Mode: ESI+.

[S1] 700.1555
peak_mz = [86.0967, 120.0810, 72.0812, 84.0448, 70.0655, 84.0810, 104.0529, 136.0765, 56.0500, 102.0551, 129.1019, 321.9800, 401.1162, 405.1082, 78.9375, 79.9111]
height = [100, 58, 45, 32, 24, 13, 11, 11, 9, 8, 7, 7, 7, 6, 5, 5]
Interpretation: Formula only (level 4): C27H30FN5O14S, [M+H]+. Observed at 359 s.
Peaks: 56.0500: C3H6N+ | 70.0655: C4H8N+ | 72.0812: C4H10N+ | 84.0448: C4H6NO+ | 84.0810: C5H10N+ | 86.0967: C5H12N+ | 102.0551: C4H8NO2+ | 104.0529: C4H10NS+

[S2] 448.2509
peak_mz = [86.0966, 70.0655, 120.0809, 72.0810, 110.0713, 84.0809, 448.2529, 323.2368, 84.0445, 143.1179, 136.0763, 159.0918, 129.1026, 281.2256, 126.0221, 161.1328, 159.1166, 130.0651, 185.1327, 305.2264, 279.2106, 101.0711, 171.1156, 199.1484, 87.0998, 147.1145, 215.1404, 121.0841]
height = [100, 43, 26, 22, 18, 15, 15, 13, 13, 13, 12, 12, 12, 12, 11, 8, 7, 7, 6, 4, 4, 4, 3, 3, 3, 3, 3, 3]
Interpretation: Ion formula C25H38NO4S+; adduct and structure open. Another ion of the same compound would help confirm this. (p = 0.95). Observed at 202 s.
Peaks: 70.0655: C4H8N+ | 72.0810: C4H10N+ | 84.0445: C4H6NO+ | 84.0809: C5H10N+ | 86.0966: C5H12N+ | 120.0809: C8H10N+ | 126.0221: C2H8NO3S+ | 130.0651: C9H8N+ | 136.0763: C8H10NO+ | 159.1166: C12H15+ | 161.1328: C12H17+ | 185.1327: C14H17+ | 281.2256: C21H29+ | 323.2368: C23H31O+ | 448.2529: C25H38NO4S+ precursor

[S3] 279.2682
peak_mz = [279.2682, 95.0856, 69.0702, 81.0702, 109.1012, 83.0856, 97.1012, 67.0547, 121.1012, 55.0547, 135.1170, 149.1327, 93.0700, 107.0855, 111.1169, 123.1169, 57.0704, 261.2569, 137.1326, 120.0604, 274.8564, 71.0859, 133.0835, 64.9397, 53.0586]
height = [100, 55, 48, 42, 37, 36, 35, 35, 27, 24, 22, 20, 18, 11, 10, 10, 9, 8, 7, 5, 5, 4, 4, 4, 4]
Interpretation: Ion formula C19H35O+; adduct and structure open. (p = 1.00). Observed at 488 s.
Peaks: 55.0547: C4H7+ | 57.0704: C4H9+ | 67.0547: C5H7+ | 69.0702: C5H9+ | 71.0859: C5H11+ | 81.0702: C6H9+ | 83.0856: C6H11+ | 93.0700: C7H9+ | 95.0856: C7H11+ | 97.1012: C7H13+ | 107.0855: C8H11+ | 109.1012: C8H13+ | 111.1169: C8H15+ | 121.1012: C9H13+ | 123.1169: C9H15+ | 135.1170: C10H15+ | 137.1326: C10H17+ | 149.1327: C11H17+ | 261.2569: C19H33+ | 279.2682: C19H35O+ precursor

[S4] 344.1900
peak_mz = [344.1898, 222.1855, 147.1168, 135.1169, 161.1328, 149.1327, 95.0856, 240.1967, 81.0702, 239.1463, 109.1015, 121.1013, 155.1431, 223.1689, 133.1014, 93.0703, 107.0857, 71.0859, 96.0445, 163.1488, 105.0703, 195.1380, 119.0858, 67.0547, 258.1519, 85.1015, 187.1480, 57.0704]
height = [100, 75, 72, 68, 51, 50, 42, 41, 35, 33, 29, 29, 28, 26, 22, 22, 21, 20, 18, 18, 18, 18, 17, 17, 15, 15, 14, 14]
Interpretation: Ion formula C17H30NO4S+; adduct and structure open. (p = 0.91). Observed at 285 s.
Peaks: 57.0704: C4H9+ | 67.0547: C5H7+ | 71.0859: C5H11+ | 81.0702: C6H9+ | 85.1015: C6H13+ | 93.0703: C7H9+ | 95.0856: C7H11+ | 96.0445: C5H6NO+ | 105.0703: C8H9+ | 107.0857: C8H11+ | 109.1015: C8H13+ | 119.0858: C9H11+ | 121.1013: C9H13+ | 133.1014: C10H13+ | 135.1169: C10H15+ | 147.1168: C11H15+ | 149.1327: C11H17+ | 155.1431: C10H19O+ | 161.1328: C12H17+ | 163.1488: C12H19+ | 187.1480: C14H19+ | 195.1380: C12H19O2+ | 222.1855: C14H24NO+ | 223.1689: C14H23O2+ | 239.1463: C14H23OS+ | 240.1967: C14H26NO2+ | 258.1519: C13H24NO2S+ | 344.1898: C17H30NO4S+ precursor

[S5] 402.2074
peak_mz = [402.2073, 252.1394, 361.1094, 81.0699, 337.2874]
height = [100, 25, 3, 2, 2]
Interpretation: Ion C21H33NNaO3S+, likely [M+Na]+ of C21H33NO3S; structure open. Another ion of the same compound would help confirm this. (p = 0.93). Observed at 322 s.
Peaks: 81.0699: C6H9+ | 252.1394: C12H23NNaOS+ | 402.2073: C21H33NNaO3S+ precursor

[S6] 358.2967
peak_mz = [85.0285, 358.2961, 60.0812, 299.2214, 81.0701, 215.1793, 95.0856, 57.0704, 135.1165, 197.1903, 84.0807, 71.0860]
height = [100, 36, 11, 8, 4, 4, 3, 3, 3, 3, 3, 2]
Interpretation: Lipid: CAR 13:0 (C20H39NO4, [M+H]+). The spectrum gives chain length, not branching or attachment site. Observed at 328 s.
Peaks: 60.0812: C3H10N+ | 81.0701: C6H9+ | 85.0285: C4H5O2+ | 299.2214: C17H31O4+ | 358.2961: C20H40NO4+ precursor

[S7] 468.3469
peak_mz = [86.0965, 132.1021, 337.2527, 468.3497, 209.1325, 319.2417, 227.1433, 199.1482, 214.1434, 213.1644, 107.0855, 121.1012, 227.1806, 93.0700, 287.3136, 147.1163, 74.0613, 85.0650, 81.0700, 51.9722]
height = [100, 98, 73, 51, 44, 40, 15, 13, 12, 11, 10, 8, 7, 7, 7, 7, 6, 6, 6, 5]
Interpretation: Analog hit: Ile-HDCA | CCC(C)C(NC(=O)CCC(C)C1CCC2C3CC(O)C4CC(O)CCC4(C)C3CCC12C)C(=O)O | [M+H-2H2O]+ | delta -2.0157 | -H2. That gives C30H46NO3+. The scaffold is a hypothesis. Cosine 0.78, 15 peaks. Observed at 313 s.
Peaks: 81.0700: C6H9+ | 85.0650: C5H9O+ | 86.0965: C5H12N+ | 93.0700: C7H9+ | 107.0855: C8H11+ | 121.1012: C9H13+ | 132.1021: C6H14NO2+ | 147.1163: C11H15+ | 199.1482: C15H19+ | 209.1325: C16H17+ | 213.1644: C16H21+ | 214.1434: C11H20NO3+ | 319.2417: C24H31+ | 337.2527: C24H33O+ | 468.3497: C30H46NO3+ precursor

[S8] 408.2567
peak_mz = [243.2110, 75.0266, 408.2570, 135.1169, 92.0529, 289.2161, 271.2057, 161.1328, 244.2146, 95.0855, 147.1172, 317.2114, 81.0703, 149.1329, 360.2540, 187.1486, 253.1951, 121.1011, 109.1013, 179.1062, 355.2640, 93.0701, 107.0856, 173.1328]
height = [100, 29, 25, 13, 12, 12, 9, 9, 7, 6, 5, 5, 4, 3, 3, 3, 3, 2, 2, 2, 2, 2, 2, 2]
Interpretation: Tentative composition C23H38NO3S+. (p = 0.57). Observed at 345 s.
Peaks: 75.0266: C3H7S+ | 81.0703: C6H9+ | 92.0529: C3H10NS+ | 95.0855: C7H11+ | 135.1169: C10H15+ | 147.1172: C11H15+ | 161.1328: C12H17+ | 243.2110: C18H27+ | 271.2057: C19H27O+ | 289.2161: C19H29O2+ | 317.2114: C20H29O3+ | 408.2570: C23H38NO3S+ precursor
Chance of each structure for C23H37NO3S [M+H]+: CSCCNC(=O)C1CC23CCC4C(C)(C(=O)O)CCCC4(C)C2CCC1C3 (in silico): 11% | not listed: 89%

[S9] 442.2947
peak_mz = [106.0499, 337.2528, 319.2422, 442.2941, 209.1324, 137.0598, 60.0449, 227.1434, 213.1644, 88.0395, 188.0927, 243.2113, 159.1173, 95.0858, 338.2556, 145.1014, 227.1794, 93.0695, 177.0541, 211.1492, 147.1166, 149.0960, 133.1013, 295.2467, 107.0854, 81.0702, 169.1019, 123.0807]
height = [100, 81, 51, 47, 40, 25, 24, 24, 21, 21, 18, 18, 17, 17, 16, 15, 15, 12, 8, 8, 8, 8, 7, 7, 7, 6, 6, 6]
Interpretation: Ion C27H40NO4+, likely [M+H-2H2O]+ of C27H43NO6; structure open. (p = 0.86). Observed at 261 s.
Peaks: 60.0449: C2H6NO+ | 81.0702: C6H9+ | 88.0395: C3H6NO2+ | 93.0695: C7H9+ | 95.0858: C7H11+ | 106.0499: C3H8NO3+ | 107.0854: C8H11+ | 123.0807: C8H11O+ | 133.1013: C10H13+ | 137.0598: C8H9O2+ | 145.1014: C11H13+ | 147.1166: C11H15+ | 149.0960: C10H13O+ | 159.1173: C12H15+ | 169.1019: C13H13+ | 177.0541: C10H9O3+ | 188.0927: C8H14NO4+ | 209.1324: C16H17+ | 211.1492: C16H19+ | 213.1644: C16H21+ | 227.1434: C16H19O+ | 227.1794: C17H23+ | 243.2113: C18H27+ | 319.2422: C24H31+ | 337.2528: C24H33O+ | 442.2941: C27H40NO4+ precursor
Chance of each structure for C27H43NO6 [M+H-2H2O]+: CC(CCC(=O)NC(CO)C(=O)O)C1CCC2=C3CCC4CC(O)CCC4(C)C3CC(O)C21C (in silico): 15% | not listed: 85%

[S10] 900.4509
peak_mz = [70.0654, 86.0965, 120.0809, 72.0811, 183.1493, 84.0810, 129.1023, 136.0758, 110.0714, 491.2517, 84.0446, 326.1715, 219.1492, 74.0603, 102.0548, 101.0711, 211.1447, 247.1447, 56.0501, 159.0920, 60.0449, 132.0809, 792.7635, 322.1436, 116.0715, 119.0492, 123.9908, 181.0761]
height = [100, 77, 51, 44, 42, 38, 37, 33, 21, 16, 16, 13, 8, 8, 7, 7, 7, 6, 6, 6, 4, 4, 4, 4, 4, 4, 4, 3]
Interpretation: Ion C47H62N7O11+, likely [M+H]+ of C47H61N7O11; structure open. (p = 0.91). Observed at 241 s.
Peaks: 56.0501: C3H6N+ | 60.0449: C2H6NO+ | 70.0654: C4H8N+ | 72.0811: C4H10N+ | 74.0603: C3H8NO+ | 84.0446: C4H6NO+ | 84.0810: C5H10N+ | 86.0965: C5H12N+ | 101.0711: C4H9N2O+ | 102.0548: C4H8NO2+ | 110.0714: C5H8N3+ | 120.0809: C8H10N+ | 132.0809: C9H10N+ | 136.0758: C8H10NO+ | 159.0920: C10H11N2+ | 183.1493: C10H19N2O+ | 211.1447: C11H19N2O2+ | 219.1492: C13H19N2O+ | 247.1447: C14H19N2O2+

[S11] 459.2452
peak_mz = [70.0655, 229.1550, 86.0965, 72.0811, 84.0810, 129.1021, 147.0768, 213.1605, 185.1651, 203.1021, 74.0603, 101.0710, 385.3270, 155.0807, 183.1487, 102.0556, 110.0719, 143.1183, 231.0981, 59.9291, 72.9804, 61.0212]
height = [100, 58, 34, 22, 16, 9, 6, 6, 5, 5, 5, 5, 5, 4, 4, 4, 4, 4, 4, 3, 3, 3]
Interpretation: Ion C20H35N4O8+, likely [M+H]+ of C20H34N4O8; structure open. (p = 0.98). Observed at 100 s.
Peaks: 70.0655: C4H8N+ | 72.0811: C4H10N+ | 74.0603: C3H8NO+ | 84.0810: C5H10N+ | 86.0965: C5H12N+ | 101.0710: C4H9N2O+ | 102.0556: C4H8NO2+ | 147.0768: C5H11N2O3+ | 155.0807: C7H11N2O2+ | 183.1487: C10H19N2O+ | 185.1651: C10H21N2O+ | 203.1021: C8H15N2O4+ | 213.1605: C11H21N2O2+ | 229.1550: C11H21N2O3+
Chance of each structure for C20H34N4O8 [M+H]+: CCC(C)C(NC(=O)C1CCCN1C(=O)C(CCC(=O)O)NC(=O)C(N)C(C)O)C(=O)O (in silico): 11% | CC(C)CC(NC(=O)C1CCCN1C(=O)C(CCC(=O)O)NC(=O)C(N)C(C)O)C(=O)O (in silico): 3% | not listed: 86%

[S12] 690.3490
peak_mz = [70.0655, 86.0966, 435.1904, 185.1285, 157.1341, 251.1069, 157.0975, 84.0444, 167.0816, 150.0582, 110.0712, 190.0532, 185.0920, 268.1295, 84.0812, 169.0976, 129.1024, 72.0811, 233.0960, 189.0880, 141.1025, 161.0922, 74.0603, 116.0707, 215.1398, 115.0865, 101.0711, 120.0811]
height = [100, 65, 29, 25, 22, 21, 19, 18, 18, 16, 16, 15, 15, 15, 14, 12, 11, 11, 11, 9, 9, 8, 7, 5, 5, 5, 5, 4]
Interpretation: Ion C29H52N7O10S+, likely [M+H]+ of C29H51N7O10S; structure open. (p = 0.92). Observed at 156 s.
Peaks: 70.0655: C4H8N+ | 72.0811: C4H10N+ | 74.0603: C3H8NO+ | 84.0444: C4H6NO+ | 84.0812: C5H10N+ | 86.0966: C5H12N+ | 101.0711: C4H9N2O+ | 110.0712: C5H8N3+ | 115.0865: C5H11N2O+ | 116.0707: C5H10NO2+ | 120.0811: C8H10N+ | 141.1025: C7H13N2O+ | 150.0582: C5H12NO2S+ | 157.0975: C7H13N2O2+ | 157.1341: C8H17N2O+ | 161.0922: C6H13N2O3+ | 167.0816: C8H11N2O2+ | 169.0976: C8H13N2O2+ | 185.0920: C8H13N2O3+ | 185.1285: C9H17N2O2+ | 190.0532: C7H12NO3S+ | 215.1398: C10H19N2O3+ | 268.1295: C12H18N3O4+ | 435.1904: C17H31N4O7S+

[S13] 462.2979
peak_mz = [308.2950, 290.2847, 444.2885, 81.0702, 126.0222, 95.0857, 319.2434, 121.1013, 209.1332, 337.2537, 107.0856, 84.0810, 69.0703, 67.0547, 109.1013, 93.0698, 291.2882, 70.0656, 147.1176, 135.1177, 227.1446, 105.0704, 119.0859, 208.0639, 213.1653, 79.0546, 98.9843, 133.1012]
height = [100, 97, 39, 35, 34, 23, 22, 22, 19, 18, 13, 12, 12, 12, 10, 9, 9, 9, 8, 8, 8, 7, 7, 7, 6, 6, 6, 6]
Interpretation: Tentative composition C23H45NO6P+. (p = 0.69). Observed at 368 s.
Peaks: 67.0547: C5H7+ | 69.0703: C5H9+ | 70.0656: C4H8N+ | 79.0546: C6H7+ | 81.0702: C6H9+ | 84.0810: C5H10N+ | 93.0698: C7H9+ | 95.0857: C7H11+ | 98.9843: H4O4P+ | 105.0704: C8H9+ | 107.0856: C8H11+ | 109.1013: C8H13+ | 119.0859: C9H11+ | 121.1013: C9H13+ | 133.1012: C10H13+ | 135.1177: C10H15+ | 147.1176: C11H15+ | 209.1332: C16H17+ | 290.2847: C20H36N+ | 308.2950: C20H38NO+ | 444.2885: C23H43NO5P+

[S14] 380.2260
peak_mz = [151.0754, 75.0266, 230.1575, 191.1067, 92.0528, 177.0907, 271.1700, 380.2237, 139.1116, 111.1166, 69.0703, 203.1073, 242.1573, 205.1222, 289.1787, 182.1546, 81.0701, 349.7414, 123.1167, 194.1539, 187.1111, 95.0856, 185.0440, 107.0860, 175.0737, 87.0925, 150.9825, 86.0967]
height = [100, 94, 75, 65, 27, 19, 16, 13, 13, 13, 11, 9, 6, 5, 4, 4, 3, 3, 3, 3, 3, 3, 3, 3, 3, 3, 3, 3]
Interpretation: Ion C21H34NO3S+, likely [M+H]+ of C21H33NO3S; structure open. Likely class: Benzopyrans. (p = 0.98). Observed at 322 s.
Peaks: 69.0703: C5H9+ | 75.0266: C3H7S+ | 92.0528: C3H10NS+ | 111.1166: C8H15+ | 139.1116: C9H15O+ | 151.0754: C9H11O2+ | 177.0907: C11H13O2+ | 191.1067: C12H15O2+ | 203.1073: C13H15O2+ | 205.1222: C13H17O2+ | 230.1575: C12H24NOS+ | 242.1573: C13H24NOS+ | 271.1700: C18H23O2+ | 380.2237: C21H34NO3S+ precursor
Chance of each structure for C21H33NO3S [M+H]+: CSCCNC(=O)C(C)CCCC1(C)CCc2cc(O)c(C)c(C)c2O1 (in silico): 21% | not listed: 79%

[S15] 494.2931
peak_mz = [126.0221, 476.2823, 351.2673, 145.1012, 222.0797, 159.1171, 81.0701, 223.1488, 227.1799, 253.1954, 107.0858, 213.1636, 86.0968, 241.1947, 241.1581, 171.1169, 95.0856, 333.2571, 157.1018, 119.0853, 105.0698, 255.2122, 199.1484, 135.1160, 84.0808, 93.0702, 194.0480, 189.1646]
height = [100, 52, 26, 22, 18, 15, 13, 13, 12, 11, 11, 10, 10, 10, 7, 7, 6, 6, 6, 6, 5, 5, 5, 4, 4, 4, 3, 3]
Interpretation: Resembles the [M+H-2H2O]+ spectrum of Taurocholic acid (CC(CCC(O)=NCCS(=O)(=O)O)C1CCC2C3C(O)CC4CC(O)CCC4(C)C3CC(O)C12C, m/z 480.2778); the precursor differs by +CH2. That gives C27H44NO5S+. The scaffold is a hypothesis. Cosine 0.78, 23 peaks. Observed at 264 s.
Peaks: 81.0701: C6H9+ | 95.0856: C7H11+ | 105.0698: C8H9+ | 107.0858: C8H11+ | 119.0853: C9H11+ | 126.0221: C2H8NO3S+ | 145.1012: C11H13+ | 157.1018: C12H13+ | 159.1171: C12H15+ | 171.1169: C13H15+ | 189.1646: C14H21+ | 199.1484: C15H19+ | 213.1636: C16H21+ | 222.0797: C8H16NO4S+ | 223.1488: C17H19+ | 227.1799: C17H23+ | 241.1581: C17H21O+ | 241.1947: C18H25+ | 333.2571: C25H33+ | 351.2673: C25H35O+ | 476.2823: C27H42NO4S+

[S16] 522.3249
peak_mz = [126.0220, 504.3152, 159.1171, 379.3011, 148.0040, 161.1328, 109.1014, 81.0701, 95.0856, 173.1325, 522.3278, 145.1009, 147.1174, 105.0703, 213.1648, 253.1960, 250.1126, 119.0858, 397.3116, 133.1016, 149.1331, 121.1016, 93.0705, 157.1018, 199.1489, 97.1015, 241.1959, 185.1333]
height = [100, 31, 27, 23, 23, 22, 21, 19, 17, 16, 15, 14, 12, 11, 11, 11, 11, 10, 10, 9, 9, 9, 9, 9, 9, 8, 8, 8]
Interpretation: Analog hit: taurohyocholic acid | CC(CCC(=O)NCCS(=O)(=O)O)C1CCC2C3C(O)C(O)C4CC(O)CCC4(C)C3CCC12C | [M+H-2H2O]+ | delta +42.0470 | +C3H6. Ion formula C29H48NO5S+. The scaffold is a hypothesis. Observed at 268 s.
Peaks: 81.0701: C6H9+ | 93.0705: C7H9+ | 95.0856: C7H11+ | 105.0703: C8H9+ | 109.1014: C8H13+ | 119.0858: C9H11+ | 121.1016: C9H13+ | 126.0220: C2H8NO3S+ | 133.1016: C10H13+ | 145.1009: C11H13+ | 147.1174: C11H15+ | 149.1331: C11H17+ | 157.1018: C12H13+ | 159.1171: C12H15+ | 161.1328: C12H17+ | 173.1325: C13H17+ | 185.1333: C14H17+ | 199.1489: C15H19+ | 213.1648: C16H21+ | 241.1959: C18H25+ | 379.3011: C27H39O+ | 397.3116: C27H41O2+ | 504.3152: C29H46NO4S+ | 522.3278: C29H48NO5S+ precursor

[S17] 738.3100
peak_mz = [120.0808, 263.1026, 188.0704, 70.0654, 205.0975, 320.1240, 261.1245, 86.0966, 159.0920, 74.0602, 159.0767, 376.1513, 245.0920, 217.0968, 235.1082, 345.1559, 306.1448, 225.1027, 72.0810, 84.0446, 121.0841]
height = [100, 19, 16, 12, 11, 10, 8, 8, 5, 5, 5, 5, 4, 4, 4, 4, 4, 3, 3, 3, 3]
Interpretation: Ion formula C35H44N7O11+; adduct and structure open. (p = 0.92). Observed at 219 s.
Peaks: 70.0654: C4H8N+ | 74.0602: C3H8NO+ | 86.0966: C5H12N+ | 120.0808: C8H10N+ | 159.0767: C6H11N2O3+ | 159.0920: C10H11N2+ | 188.0704: C11H10NO2+ | 205.0975: C11H13N2O2+ | 217.0968: C12H13N2O2+ | 245.0920: C13H13N2O3+ | 261.1245: C14H17N2O3+ | 263.1026: C13H15N2O4+ | 320.1240: C15H18N3O5+

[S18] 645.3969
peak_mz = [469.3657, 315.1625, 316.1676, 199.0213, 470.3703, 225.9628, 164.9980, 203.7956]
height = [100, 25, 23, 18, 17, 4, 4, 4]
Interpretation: Ion C35H58NaO9+, likely [M+Na]+ of C35H58O9; structure open. (p = 0.93). Observed at 428 s.
Peaks: 199.0213: C6H8NaO6+ | 316.1676: C19H24O4+• | 469.3657: C29H50NaO3+

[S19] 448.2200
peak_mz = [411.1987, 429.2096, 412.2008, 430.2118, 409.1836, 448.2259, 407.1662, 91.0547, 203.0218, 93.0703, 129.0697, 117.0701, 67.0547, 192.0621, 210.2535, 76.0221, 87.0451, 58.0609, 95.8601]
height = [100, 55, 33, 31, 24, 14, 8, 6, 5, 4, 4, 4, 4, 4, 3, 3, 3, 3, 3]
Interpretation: No confident match or formula. Observed at 341 s.

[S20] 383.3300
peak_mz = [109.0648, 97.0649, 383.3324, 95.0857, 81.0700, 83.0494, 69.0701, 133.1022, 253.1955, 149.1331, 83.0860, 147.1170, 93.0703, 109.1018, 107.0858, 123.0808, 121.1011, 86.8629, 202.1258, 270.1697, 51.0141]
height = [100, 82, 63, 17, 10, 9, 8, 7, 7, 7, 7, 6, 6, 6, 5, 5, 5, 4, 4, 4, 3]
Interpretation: Ion formula C27H43O+; adduct and structure open. Likely class: Steroids and steroid derivatives. (p = 1.00). Observed at 364 s.
Peaks: 69.0701: C5H9+ | 81.0700: C6H9+ | 83.0494: C5H7O+ | 83.0860: C6H11+ | 93.0703: C7H9+ | 95.0857: C7H11+ | 97.0649: C6H9O+ | 107.0858: C8H11+ | 109.0648: C7H9O+ | 109.1018: C8H13+ | 121.1011: C9H13+ | 123.0808: C8H11O+ | 133.1022: C10H13+ | 147.1170: C11H15+ | 149.1331: C11H17+ | 253.1955: C19H25+ | 383.3324: C27H43O+ precursor
Chance of each structure for C27H42O [M+H]+: CC(C)=CCCC(C)C1CCC2C3CC=C4CC(=O)CCC4(C)C3CCC12C: 30% | CCC(C)C=CC(C)C1CCC2C3CCC4=CC(=O)CCC4(C)C3CCC12C: 6% | not listed: 64%

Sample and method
Organism or sample type: Mus musculus
MS platform: Q Exactive
Study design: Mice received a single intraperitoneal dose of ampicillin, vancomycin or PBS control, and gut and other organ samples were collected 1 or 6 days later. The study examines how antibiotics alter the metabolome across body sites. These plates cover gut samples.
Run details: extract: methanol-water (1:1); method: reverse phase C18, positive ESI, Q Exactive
Title: ABX 3D Mouse Plates 1-16
Repository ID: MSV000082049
